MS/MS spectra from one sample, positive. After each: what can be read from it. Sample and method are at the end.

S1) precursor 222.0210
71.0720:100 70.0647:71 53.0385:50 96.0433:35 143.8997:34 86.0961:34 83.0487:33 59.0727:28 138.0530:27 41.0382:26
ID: Composition C5H13KNO4S+; not identified further. Another ion of the same compound would help confirm this. RT 65 s.
Peaks: 96.0433 C5H6NO+; 86.0961 C5H12N+; 83.0487 C5H7O+; 70.0647 C4H8N+; 53.0385 C4H5+; 41.0382 C3H5+

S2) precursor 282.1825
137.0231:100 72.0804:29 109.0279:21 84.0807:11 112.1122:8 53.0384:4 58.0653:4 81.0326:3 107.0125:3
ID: C14H24N3O3+; most likely C14H23N3O3 as [M+H]+. No structure assigned. Class: Benzene and substituted derivatives. RT 63 s.
Possible structures for C14H23N3O3 [M+H]+ (probability): N-[3-(4-aminobutylamino)propyl]-2,3-dihydroxybenzamide, NCCCCNCCCNC(=O)c1cccc(O)c1O (0.09); N-[3-(4-aminobutylamino)propyl]-3,4-dihydroxybenzamide, NCCCCNCCCNC(=O)c1ccc(O)c(O)c1 (0.09); NCCCCNCCCNC(=O)c1cc(O)ccc1O (in silico) (0.06); NCCCNCCCCNC(=O)c1cc(O)ccc1O (in silico) (0.03); none of these (0.73)
Peaks: 137.0231 C7H5O3+; 112.1122 C7H14N+; 109.0279 C6H5O2+; 84.0807 C5H10N+; 72.0804 C4H10N+; 58.0653 C3H8N+; 53.0384 C4H5+

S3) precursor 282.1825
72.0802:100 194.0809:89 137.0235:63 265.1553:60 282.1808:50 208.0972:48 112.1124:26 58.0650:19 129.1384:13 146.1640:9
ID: C14H24N3O3+; most likely C14H23N3O3 as [M+H]+. No structure assigned. Class: Benzene and substituted derivatives. RT 63 s.
Peaks: 282.1808 C14H24N3O3+ (precursor); 265.1553 C14H21N2O3+; 208.0972 C11H14NO3+; 194.0809 C10H12NO3+; 146.1640 C7H20N3+; 137.0235 C7H5O3+; 129.1384 C7H17N2+; 112.1124 C7H14N+; 72.0802 C4H10N+; 58.0650 C3H8N+

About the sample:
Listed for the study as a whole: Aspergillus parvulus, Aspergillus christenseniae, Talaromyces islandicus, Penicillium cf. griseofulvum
Instrument: 6545 Q-TOF LC/MS
Study: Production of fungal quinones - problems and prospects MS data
